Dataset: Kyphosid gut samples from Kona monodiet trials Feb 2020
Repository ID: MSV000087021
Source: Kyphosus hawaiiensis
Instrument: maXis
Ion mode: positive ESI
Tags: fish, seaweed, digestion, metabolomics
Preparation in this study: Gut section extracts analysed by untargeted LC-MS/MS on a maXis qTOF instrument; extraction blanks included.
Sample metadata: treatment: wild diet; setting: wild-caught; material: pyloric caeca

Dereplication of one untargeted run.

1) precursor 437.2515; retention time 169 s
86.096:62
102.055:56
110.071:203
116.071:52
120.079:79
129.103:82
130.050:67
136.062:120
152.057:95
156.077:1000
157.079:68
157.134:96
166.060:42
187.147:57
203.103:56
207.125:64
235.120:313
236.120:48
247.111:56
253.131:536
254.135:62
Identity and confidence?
Main product ions: 156.077 C6H10N3O2+, 136.062 C5H6N5+, 110.071 C5H8N3+. Likely formula C20H32N6O5 ([M+H]+, ion C20H33N6O5+). Class: Polypeptides.
Possible structures for C20H32N6O5 [M+H]+ (probability): CCC(C)C(NC(=O)C(C)N)C(=O)N1CCCC1C(=O)NC(Cc1cnc[nH]1)C(=O)O (in silico), p=0.11 | CC(C)CC(NC(=O)C(C)N)C(=O)N1CCCC1C(=O)NC(Cc1cnc[nH]1)C(=O)O (in silico), p=0.07 | none of these, p=0.82

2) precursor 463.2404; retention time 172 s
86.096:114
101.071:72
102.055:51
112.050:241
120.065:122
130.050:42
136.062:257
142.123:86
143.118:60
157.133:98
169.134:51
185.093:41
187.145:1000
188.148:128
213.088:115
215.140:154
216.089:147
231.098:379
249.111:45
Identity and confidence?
Assigned ions: 231.098 C9H15N2O5+, 187.145 C9H19N2O2+, 112.050 C4H6N3O+. Likely formula C19H34N4O9 ([M+H]+, ion C19H35N4O9+). Class: Polypeptides.
Possible structures for C19H34N4O9 [M+H]+ (probability): CCC(C)C(NC(=O)C(N)C(C)O)C(=O)NC(CCC(=O)O)C(=O)NC(C(=O)O)C(C)O (in silico), p=0.07 | CC(C)CC(NC(=O)C(N)C(C)O)C(=O)NC(CCC(=O)O)C(=O)NC(C(=O)O)C(C)O (in silico), p=0.06 | none of these, p=0.87

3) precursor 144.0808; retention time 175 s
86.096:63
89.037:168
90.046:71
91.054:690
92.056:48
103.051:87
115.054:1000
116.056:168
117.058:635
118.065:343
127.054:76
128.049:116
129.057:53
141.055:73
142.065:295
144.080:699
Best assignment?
Fragment formulas: 128.049 C9H6N+, 127.054 C10H7+, 118.065 C8H8N+, 115.054 C9H7+, 91.054 C7H7+. Ion formula C10H10N+; adduct and structure open. Class: Indoles and derivatives. May be an in-source fragment.

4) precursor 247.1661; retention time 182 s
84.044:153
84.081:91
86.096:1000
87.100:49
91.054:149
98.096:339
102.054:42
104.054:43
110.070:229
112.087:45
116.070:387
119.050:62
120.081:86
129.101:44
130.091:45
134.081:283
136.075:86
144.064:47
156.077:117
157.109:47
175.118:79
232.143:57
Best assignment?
Peaks explained: 116.070 C5H10NO2+, 86.096 C5H12N+. Likely formula C11H22N2O4 ([M+H]+, ion C11H23N2O4+). Class: Carboxylic acids and derivatives.

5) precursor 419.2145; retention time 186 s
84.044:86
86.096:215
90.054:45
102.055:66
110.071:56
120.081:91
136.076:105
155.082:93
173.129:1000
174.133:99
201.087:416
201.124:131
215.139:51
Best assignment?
Assigned ions: 201.124 C9H17N2O3+, 201.087 C8H13N2O4+, 173.129 C8H17N2O2+, 86.096 C5H12N+. Likely formula C17H30N4O8 ([M+H]+, ion C17H31N4O8+). Class: Polypeptides.

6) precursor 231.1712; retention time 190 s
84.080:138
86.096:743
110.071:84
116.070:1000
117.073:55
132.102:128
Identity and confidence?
Peaks explained: 132.102 C6H14NO2+, 116.070 C5H10NO2+, 86.096 C5H12N+, 84.080 C5H10N+. Likely formula C11H22N2O3 ([M+H]+, ion C11H23N2O3+). Class: Carboxylic acids and derivatives.

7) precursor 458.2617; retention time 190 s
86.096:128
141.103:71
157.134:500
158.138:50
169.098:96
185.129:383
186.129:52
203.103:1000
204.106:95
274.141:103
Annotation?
Main product ions: 203.103 C8H15N2O4+, 157.134 C8H17N2O+. Likely formula C20H35N5O7 ([M+H]+, ion C20H36N5O7+). Class: Polypeptides.
Possible structures for C20H35N5O7 [M+H]+ (probability): CC(C)CC(NC(=O)C(C)N)C(=O)NC(C)C(=O)N1CCCC1C(=O)NC(CO)C(=O)O (in silico), p=0.12 | CCC(C)C(NC(=O)C(C)N)C(=O)NC(C)C(=O)N1CCCC1C(=O)NC(CO)C(=O)O (in silico), p=0.04 | none of these, p=0.84

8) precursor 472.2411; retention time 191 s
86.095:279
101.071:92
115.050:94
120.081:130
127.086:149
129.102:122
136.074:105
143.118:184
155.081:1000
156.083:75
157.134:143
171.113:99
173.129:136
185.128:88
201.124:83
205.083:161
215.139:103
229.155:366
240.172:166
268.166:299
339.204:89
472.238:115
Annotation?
Fragment formulas: 268.166 C13H22N3O3+, 229.155 C11H21N2O3+, 155.081 C7H11N2O2+. Likely formula C20H33N5O8 ([M+H]+, ion C20H34N5O8+). Class: Polypeptides.

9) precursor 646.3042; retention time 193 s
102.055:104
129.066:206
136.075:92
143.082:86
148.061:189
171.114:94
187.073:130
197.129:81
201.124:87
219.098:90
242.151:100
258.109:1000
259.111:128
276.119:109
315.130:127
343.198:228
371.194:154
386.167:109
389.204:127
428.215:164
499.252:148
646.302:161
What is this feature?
Assigned ions: 343.198 C15H27N4O5+, 315.130 C12H19N4O6+, 129.066 C5H9N2O2+, 102.055 C4H8NO2+. Likely formula C26H43N7O12 ([M+H]+, ion C26H44N7O12+).

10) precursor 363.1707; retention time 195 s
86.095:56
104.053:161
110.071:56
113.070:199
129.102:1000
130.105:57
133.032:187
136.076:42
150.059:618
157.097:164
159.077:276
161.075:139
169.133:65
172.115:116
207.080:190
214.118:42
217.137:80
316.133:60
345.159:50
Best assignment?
Assigned ions: 207.080 C7H15N2O3S+, 159.077 C6H11N2O3+, 150.059 C5H12NO2S+, 133.032 C5H9O2S+, 129.102 C6H13N2O+, 113.070 C5H9N2O+. Likely formula C14H26N4O5S ([M+H]+, ion C14H27N4O5S+).
Possible structures for C14H26N4O5S [M+H]+ (probability): CSCCC(NC(=O)CNC(=O)C(NC(=O)CN)C(C)C)C(=O)O (in silico), p=0.17 | none of these, p=0.83

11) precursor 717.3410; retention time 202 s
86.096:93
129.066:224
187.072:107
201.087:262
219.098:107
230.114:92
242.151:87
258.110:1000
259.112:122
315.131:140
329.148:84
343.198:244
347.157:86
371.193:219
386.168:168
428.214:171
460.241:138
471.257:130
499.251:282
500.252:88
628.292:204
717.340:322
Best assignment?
Peaks explained: 628.292 C26H42N7O11+, 258.110 C11H12N7O+, 129.066 C5H9N2O2+. Likely formula C29H48N8O13 ([M+H]+, ion C29H49N8O13+). Class: Polypeptides.

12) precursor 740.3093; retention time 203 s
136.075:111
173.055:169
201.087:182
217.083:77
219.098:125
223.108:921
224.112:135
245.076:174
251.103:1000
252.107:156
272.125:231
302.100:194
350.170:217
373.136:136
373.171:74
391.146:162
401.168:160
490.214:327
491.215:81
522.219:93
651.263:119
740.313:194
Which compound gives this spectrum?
No annotation.

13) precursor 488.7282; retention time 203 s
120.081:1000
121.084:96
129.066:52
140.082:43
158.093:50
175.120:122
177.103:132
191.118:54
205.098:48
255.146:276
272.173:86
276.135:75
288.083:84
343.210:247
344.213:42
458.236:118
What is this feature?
No annotation.

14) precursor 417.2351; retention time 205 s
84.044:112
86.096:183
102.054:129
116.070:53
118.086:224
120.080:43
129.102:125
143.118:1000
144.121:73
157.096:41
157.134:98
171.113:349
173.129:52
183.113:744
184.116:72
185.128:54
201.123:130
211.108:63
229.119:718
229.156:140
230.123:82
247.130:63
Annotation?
Fragment formulas: 229.119 C10H17N2O4+, 183.113 C9H15N2O2+, 143.118 C7H15N2O+. Likely formula C18H32N4O7 ([M+H]+, ion C18H33N4O7+).

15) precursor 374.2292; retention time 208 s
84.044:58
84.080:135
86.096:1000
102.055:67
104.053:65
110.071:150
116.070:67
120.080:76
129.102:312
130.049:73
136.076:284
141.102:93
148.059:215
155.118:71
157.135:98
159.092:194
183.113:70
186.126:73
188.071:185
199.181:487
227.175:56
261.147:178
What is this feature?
Fragment formulas: 199.181 C11H23N2O+, 129.102 C6H13N2O+, 86.096 C5H12N+. Likely formula C17H31N3O6 ([M+H]+, ion C17H32N3O6+).

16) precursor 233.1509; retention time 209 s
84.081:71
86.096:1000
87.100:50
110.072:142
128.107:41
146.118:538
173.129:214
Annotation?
Fragment formulas: 146.118 C7H16NO2+, 86.096 C5H12N+, 84.081 C5H10N+. Likely formula C10H20N2O4 ([M+H]+, ion C10H21N2O4+). Class: Carboxylic acids and derivatives.
Possible structures for C10H20N2O4 [M+H]+ (probability): CCC(C)C(NC(=O)C(N)CO)C(=O)OC (in silico), p=0.12 | none of these, p=0.88

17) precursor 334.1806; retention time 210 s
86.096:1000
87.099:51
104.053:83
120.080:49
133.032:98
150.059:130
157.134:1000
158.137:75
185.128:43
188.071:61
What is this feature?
Main product ions: 157.134 C8H17N2O+, 150.059 C5H12NO2S+, 133.032 C5H9O2S+, 86.096 C5H12N+. Likely formula C14H27N3O4S ([M+H]+, ion C14H28N3O4S+).
Possible structures for C14H27N3O4S [M+H]+ (probability): Ala-Ile-Met, CCC(C)C(NC(=O)C(C)N)C(=O)NC(CCSC)C(=O)O, p=0.30 | Ala-Leu-Met, CSCCC(NC(=O)C(CC(C)C)NC(=O)C(C)N)C(=O)O, p=0.08 | none of these, p=0.62

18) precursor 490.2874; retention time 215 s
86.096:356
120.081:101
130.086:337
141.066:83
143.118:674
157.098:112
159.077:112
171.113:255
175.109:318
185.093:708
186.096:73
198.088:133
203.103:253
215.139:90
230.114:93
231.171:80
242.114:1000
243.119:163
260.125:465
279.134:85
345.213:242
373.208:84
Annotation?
Likely formula C21H39N5O8 ([M+H]+, ion C21H40N5O8+). Class: Polypeptides.

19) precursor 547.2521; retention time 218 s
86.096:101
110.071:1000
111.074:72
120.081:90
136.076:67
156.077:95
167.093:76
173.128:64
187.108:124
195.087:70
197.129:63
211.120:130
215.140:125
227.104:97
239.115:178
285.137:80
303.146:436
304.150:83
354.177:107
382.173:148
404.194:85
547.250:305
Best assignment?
Likely formula C25H34N6O8 ([M+H]+, ion C25H35N6O8+). Class: Polypeptides.

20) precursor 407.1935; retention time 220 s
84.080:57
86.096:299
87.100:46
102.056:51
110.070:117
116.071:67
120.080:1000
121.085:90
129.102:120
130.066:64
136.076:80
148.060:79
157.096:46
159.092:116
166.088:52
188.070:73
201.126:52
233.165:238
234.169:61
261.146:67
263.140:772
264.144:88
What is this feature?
Fragment formulas: 263.140 C14H19N2O3+, 233.165 C14H21N2O+, 120.080 C8H10N+, 86.096 C5H12N+. Likely formula C19H26N4O6 ([M+H]+, ion C19H27N4O6+).
Possible structures for C19H26N4O6 [M+H]+ (probability): NCC(=O)NC(CO)C(=O)N1CCCC1C(=O)NC(Cc1ccccc1)C(=O)O (in silico), p=0.10 | none of these, p=0.90

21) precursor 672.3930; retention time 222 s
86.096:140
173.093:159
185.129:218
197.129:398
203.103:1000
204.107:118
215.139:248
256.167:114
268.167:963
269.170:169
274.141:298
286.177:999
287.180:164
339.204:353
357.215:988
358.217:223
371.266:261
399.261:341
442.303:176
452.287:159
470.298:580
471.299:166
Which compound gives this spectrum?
Fragment formulas: 399.261 C19H35N4O5+, 371.266 C18H35N4O4+, 286.177 C14H20N7+. Likely formula C30H53N7O10 ([M+H]+, ion C30H54N7O10+). Class: Polypeptides.

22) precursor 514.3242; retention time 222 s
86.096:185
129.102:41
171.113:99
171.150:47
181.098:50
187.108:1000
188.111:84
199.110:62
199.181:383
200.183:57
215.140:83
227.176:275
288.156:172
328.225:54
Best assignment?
Likely formula C24H43N5O7 ([M+H]+, ion C24H44N5O7+).

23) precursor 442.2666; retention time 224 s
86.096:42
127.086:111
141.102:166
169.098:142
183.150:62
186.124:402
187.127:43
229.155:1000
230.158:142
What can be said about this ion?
Fragments: 229.155 C11H21N2O3+, 186.124 C8H16N3O2+. Likely formula C20H35N5O6 ([M+H]+, ion C20H36N5O6+).
Possible structures for C20H35N5O6 [M+H]+ (probability): CCC(C)C(NC(=O)C1CCCN1C(=O)C(NC(=O)C(N)CC(N)=O)C(C)C)C(=O)O (in silico), p=0.12 | CC(C)CC(NC(=O)C1CCCN1C(=O)C(NC(=O)C(N)CC(N)=O)C(C)C)C(=O)O (in silico), p=0.06 | none of these, p=0.82

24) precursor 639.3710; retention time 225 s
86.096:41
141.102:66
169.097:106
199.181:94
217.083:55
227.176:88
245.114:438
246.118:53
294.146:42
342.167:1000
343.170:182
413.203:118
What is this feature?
Assigned ions: 413.203 C18H29N4O7+, 227.176 C12H23N2O2+, 217.083 C9H9N6O+, 199.181 C11H23N2O+, 169.097 C8H13N2O2+, 141.102 C7H13N2O+. Likely formula C30H50N6O9 ([M+H]+, ion C30H51N6O9+).

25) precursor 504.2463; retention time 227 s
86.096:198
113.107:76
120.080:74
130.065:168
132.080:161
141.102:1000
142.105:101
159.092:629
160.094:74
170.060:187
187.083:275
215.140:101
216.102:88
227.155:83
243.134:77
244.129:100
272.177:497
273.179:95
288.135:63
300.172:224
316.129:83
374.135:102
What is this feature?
Fragment formulas: 159.092 C10H11N2+, 141.102 C7H13N2O+. Likely formula C24H33N5O7 ([M+H]+, ion C24H34N5O7+). Class: Polypeptides.
Possible structures for C24H33N5O7 [M+H]+ (probability): CC(C)CC(N)C(=O)NC(Cc1c[nH]c2ccccc12)C(=O)NC(CCC(=O)O)C(=O)NCC(=O)O (in silico), p=0.12 | CC(C)CC(NC(=O)C(N)Cc1c[nH]c2ccccc12)C(=O)NC(CCC(=O)O)C(=O)NCC(=O)O (in silico), p=0.03 | none of these, p=0.85
